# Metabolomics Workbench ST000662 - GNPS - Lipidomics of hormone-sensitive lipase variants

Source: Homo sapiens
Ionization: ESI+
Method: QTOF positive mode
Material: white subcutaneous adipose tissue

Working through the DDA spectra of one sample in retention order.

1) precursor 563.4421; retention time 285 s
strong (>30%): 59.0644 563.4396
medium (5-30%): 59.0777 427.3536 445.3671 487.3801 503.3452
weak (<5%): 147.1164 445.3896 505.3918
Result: No annotation.

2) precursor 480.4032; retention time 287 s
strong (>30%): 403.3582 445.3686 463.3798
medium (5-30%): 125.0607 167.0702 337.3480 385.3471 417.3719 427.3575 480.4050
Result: C29H54NO4+; most likely C29H50O4 as [M+NH4]+. No structure assigned.
Candidates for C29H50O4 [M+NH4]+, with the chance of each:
Alpha-Tocospiro A, CC(=O)C1(O)C(C)=C(C)C(=O)C12CCC(C)(CCCC(C)CCCC(C)CCCC(C)C)O2: 0.11
CC(=O)C12OC(C)(CCCC(C)CCCC(C)CCCC(C)C)CCC1(O)C(=O)C(C)=C2C: 0.07
something else: 0.82
Peak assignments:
480.4050 precursor
463.3798 C29H51O4+ (NH3 lost)
445.3686 C29H49O3+ (H2O + NH3 lost)
427.3575 C29H47O2+ (2 H2O + NH3 lost)
417.3719 C28H49O2+ (CH5NO2 lost)
403.3582 C27H47O2+ (C2H7NO2 lost)
385.3471 C27H45O+ (C2H9NO3 lost)
337.3480 C23H45O+
167.0702 C9H11O3+
125.0607 C7H9O2+

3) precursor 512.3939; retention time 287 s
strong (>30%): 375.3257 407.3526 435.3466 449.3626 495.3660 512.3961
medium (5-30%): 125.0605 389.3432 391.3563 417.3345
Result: C29H54NO6+; most likely C29H50O6 as [M+NH4]+. No structure assigned.
Peak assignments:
512.3961 precursor
449.3626 C28H49O4+ (CH5NO2 lost)
435.3466 C27H47O4+ (C2H7NO2 lost)
407.3526 C26H47O3+
391.3563 C26H47O2+
389.3432 C26H45O2+
375.3257 C25H43O2+
125.0605 C7H9O2+

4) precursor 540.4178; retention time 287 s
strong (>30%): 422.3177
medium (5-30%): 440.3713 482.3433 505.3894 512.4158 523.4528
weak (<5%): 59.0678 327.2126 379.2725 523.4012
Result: Unknown.

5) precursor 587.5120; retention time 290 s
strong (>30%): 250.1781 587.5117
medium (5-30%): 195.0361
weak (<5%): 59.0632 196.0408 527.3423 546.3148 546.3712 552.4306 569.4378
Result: Unknown.

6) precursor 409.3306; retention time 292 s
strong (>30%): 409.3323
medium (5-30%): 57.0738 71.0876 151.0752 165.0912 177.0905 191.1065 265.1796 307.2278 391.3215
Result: Formula only (level 4): ion C25H45O4+; adduct uncertain.
Peak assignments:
409.3323 precursor
391.3215 C25H43O3+ (H2O lost)
307.2278 C19H31O3+
265.1796 C16H25O3+
191.1065 C12H15O2+
177.0905 C11H13O2+
165.0912 C10H13O2+
151.0752 C9H11O2+

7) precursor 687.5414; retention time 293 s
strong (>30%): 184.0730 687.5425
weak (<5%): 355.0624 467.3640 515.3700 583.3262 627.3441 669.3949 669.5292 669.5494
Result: sphingomyelin; SM 33:2;O2; C38H75N2O6P; [M+H]+.
Peak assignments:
687.5425 precursor
184.0730 C5H15NO4P+

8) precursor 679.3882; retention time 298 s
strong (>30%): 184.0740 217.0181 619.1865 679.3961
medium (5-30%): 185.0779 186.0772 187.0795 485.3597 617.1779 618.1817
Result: No confident match or formula.

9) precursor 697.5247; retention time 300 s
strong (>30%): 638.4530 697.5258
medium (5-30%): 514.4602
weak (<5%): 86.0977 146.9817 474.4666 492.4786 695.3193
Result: [M+Na]+ of SM 32:1;O2, C37H75N2O6P.
Peak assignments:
697.5258 precursor
638.4530 C34H66NNaO6P+ (C3H9N lost)

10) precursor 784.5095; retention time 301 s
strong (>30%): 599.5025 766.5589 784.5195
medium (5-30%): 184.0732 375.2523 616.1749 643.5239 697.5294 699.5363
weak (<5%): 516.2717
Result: [M+H]+ of PS 36:4, C42H74NO10P (rule-based lipid annotation).
Peak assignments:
784.5195 precursor
643.5239 C41H72O3P+
599.5025 C39H67O4+
516.2717 C25H43NO8P+
375.2523 C23H35O4+

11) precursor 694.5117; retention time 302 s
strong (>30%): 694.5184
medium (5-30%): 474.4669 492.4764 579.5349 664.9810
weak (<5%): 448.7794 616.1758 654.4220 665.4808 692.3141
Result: No confident match or formula.

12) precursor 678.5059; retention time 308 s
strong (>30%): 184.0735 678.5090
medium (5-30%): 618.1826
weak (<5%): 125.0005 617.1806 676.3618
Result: phosphatidylcholine; PC 28:0; C36H72NO8P; [M+H]+.
Peak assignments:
678.5090 precursor
184.0735 C5H15NO4P+

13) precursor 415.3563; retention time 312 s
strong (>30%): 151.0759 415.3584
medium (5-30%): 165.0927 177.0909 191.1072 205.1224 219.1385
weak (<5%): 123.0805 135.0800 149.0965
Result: Ion formula C28H47O2+; adduct and structure open.
Peak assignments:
415.3584 precursor
219.1385 C14H19O2+
205.1224 C13H17O2+
191.1072 C12H15O2+
177.0909 C11H13O2+
151.0759 C9H11O2+
135.0800 C9H11O+
123.0805 C8H11O+

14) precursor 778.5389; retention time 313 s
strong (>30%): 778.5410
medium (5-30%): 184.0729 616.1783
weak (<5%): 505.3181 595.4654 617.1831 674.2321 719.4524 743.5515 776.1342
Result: PC 36:6, C44H76NO8P, [M+H]+; phosphatidylcholine by its class-specific fragments.
Peak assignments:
778.5410 precursor
184.0729 C5H15NO4P+

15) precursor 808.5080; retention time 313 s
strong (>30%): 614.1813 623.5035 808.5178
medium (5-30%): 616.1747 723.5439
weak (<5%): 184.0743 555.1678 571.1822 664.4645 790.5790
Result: Lipid: PS 38:6 (C44H74NO10P, [M+H]+). Only the total of carbons and double bonds is known.

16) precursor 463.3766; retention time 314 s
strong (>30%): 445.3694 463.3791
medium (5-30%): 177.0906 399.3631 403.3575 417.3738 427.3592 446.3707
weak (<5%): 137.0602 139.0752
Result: C29H51O4+; most likely C29H50O4 as [M+H]+. No structure assigned.
Candidates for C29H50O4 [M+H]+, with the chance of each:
CC1=C(C)C(=O)C2(CCC(C)(O)CCCC(C)CCCC(C)CCCC(C)C)OC2(C)C1=O: 0.12
Alpha-Tocospiro A, CC(=O)C1(O)C(C)=C(C)C(=O)C12CCC(C)(CCCC(C)CCCC(C)CCCC(C)C)O2: 0.11
CC1=C(CCC(C)(O)CCCC(C)CCCC(C)CCCC(C)C)C(=O)C2(C)OC2(C)C1=O: 0.11
CC(=O)C12OC(C)(CCCC(C)CCCC(C)CCCC(C)C)CCC1(O)C(=O)C(C)=C2C: 0.05
CC1=C2CCC(C)(CCCC(C)CCCC(C)CCCC(C)C)OC23OC3(C)C(C)(O)C1=O: 0.03
something else: 0.58
Peak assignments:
463.3791 precursor
445.3694 C29H49O3+ (H2O lost)
427.3592 C29H47O2+ (2 H2O lost)
417.3738 C28H49O2+ (CH2O2 lost)
403.3575 C27H47O2+ (C2H4O2 lost)
399.3631 C28H47O+ (CH2O2 + H2O lost)
177.0906 C11H13O2+
139.0752 C8H11O2+
137.0602 C8H9O2+

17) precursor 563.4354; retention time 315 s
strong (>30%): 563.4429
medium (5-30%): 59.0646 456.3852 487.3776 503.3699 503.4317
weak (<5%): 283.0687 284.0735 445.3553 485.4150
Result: Not annotated.

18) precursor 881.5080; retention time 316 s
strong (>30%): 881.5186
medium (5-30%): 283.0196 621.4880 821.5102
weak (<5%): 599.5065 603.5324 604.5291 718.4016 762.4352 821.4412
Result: No annotation.

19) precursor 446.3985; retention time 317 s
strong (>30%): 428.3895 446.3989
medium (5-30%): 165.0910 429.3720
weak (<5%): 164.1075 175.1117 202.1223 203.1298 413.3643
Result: Tentative composition C29H52NO2+.
Candidates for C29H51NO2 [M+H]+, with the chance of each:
Cc1c(C)c2c(c(C)c1NO)CCC(C)(CCCC(C)CCCC(C)CCCC(C)C)O2: 0.10
Cc1c(N)c(C)c2c(c1CO)OC(C)(CCCC(C)CCCC(C)CCCC(C)C)CC2 (in silico): 0.04
something else: 0.86
Peak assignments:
446.3989 precursor
429.3720 C29H49O2+ (NH3 lost)
428.3895 C29H50NO+ (H2O lost)
165.0910 C10H13O2+
164.1075 C10H14NO+

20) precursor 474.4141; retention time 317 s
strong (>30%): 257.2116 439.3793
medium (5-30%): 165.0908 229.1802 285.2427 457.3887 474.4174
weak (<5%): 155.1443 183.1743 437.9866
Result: diacylglycerol; DG 24:0; C27H52O5; [M+NH4]+.
Peak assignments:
474.4174 precursor
457.3887 C27H53O5+ (NH3 lost)
439.3793 C27H51O4+ (H2O + NH3 lost)
285.2427 C17H33O3+
257.2116 C15H29O3+
229.1802 C13H25O3+
165.0908 C10H13O2+

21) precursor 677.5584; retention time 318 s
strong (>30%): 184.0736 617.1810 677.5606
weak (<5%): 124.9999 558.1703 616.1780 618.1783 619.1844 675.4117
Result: Level 3: SM 32:0;O2 | C37H77N2O6P | [M+H]+. Sum composition; the individual chains are not resolved.
Peak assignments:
677.5606 precursor
184.0736 C5H15NO4P+

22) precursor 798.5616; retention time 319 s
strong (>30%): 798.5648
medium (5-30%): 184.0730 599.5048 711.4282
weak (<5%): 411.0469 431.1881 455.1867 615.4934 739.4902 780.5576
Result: Unknown.

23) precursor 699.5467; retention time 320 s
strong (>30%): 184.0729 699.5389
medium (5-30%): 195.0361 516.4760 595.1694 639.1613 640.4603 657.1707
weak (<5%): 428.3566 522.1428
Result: SM 34:3;O2, C39H75N2O6P, [M+H]+; sphingomyelin by its class-specific fragments.
Peak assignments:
699.5389 precursor
184.0729 C5H15NO4P+

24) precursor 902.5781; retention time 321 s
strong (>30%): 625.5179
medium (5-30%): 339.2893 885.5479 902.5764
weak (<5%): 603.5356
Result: C47H85NO13P+; most likely C47H81O13P as [M+NH4]+. No structure assigned. Likely class: Glycerophospholipids.
Peak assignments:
902.5764 precursor
885.5479 C47H82O13P+ (NH3 lost)
339.2893 C21H39O3+

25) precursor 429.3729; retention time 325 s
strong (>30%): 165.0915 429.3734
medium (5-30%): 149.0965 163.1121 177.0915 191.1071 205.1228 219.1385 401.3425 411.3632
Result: Ion formula C29H49O2+; adduct and structure open. Likely class: Prenol lipids.
Peak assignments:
429.3734 precursor
411.3632 C29H47O+ (H2O lost)
401.3425 C27H45O2+ (C2H4 lost)
219.1385 C14H19O2+
205.1228 C13H17O2+
191.1071 C12H15O2+
177.0915 C11H13O2+
165.0915 C10H13O2+
163.1121 C11H15O+
149.0965 C10H13O+

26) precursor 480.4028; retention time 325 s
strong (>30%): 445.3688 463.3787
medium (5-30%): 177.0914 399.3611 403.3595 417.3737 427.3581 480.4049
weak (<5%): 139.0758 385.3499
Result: C29H54NO4+; most likely C29H50O4 as [M+NH4]+. No structure assigned.
Candidates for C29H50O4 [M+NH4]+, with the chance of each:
CC1=C(CCC(C)(O)CCCC(C)CCCC(C)CCCC(C)C)C(=O)C2(C)OC2(C)C1=O: 0.16
Alpha-Tocospiro A, CC(=O)C1(O)C(C)=C(C)C(=O)C12CCC(C)(CCCC(C)CCCC(C)CCCC(C)C)O2: 0.15
CC1=C(C)C(=O)C2(CCC(C)(O)CCCC(C)CCCC(C)CCCC(C)C)OC2(C)C1=O: 0.10
CC1=C2CCC(C)(CCCC(C)CCCC(C)CCCC(C)C)OC23OC3(C)C(C)(O)C1=O: 0.07
CC(=O)C12OC(C)(CCCC(C)CCCC(C)CCCC(C)C)CCC1(O)C(=O)C(C)=C2C: 0.05
something else: 0.47
Peak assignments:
480.4049 precursor
463.3787 C29H51O4+ (NH3 lost)
445.3688 C29H49O3+ (H2O + NH3 lost)
427.3581 C29H47O2+ (2 H2O + NH3 lost)
417.3737 C28H49O2+ (CH5NO2 lost)
403.3595 C27H47O2+ (C2H7NO2 lost)
399.3611 C28H47O+ (CH7NO3 lost)
177.0914 C11H13O2+
139.0758 C8H11O2+

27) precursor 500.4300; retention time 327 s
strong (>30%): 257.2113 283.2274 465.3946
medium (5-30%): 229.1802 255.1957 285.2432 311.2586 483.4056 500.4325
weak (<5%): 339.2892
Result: Lipid: DG 12:0_14:1 (C29H54O5, [M+NH4]+).
Peak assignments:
500.4325 precursor
483.4056 C29H55O5+ (NH3 lost)
465.3946 C29H53O4+ (H2O + NH3 lost)
339.2892 C21H39O3+
311.2586 C19H35O3+
285.2432 C17H33O3+
283.2274 C17H31O3+
257.2113 C15H29O3+
255.1957 C15H27O3+
229.1802 C13H25O3+

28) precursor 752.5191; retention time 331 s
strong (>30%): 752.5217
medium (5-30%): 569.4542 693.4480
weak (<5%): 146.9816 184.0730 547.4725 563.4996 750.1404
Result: C40H76NNaO8P+; most likely C40H76NO8P as [M+Na]+. No structure assigned. Likely class: Glycerophospholipids.
Peak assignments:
752.5217 precursor
693.4480 C37H67NaO8P+ (C3H9N lost)
146.9816 C2H5NaO4P+

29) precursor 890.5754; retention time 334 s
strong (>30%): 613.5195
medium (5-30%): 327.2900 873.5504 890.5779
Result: C46H85NO13P+; most likely C46H81O13P as [M+NH4]+. No structure assigned. Likely class: Glycerophospholipids.
Peak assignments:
890.5779 precursor
873.5504 C46H82O13P+ (NH3 lost)
613.5195 C40H69O4+
327.2900 C20H39O3+

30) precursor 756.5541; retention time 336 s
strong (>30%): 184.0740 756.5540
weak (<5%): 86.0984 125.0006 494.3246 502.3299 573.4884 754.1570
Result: Level 3: PC 34:3 | C42H78NO8P | [M+H]+.
Peak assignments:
756.5540 precursor
184.0740 C5H15NO4P+
125.0006 C2H6O4P+
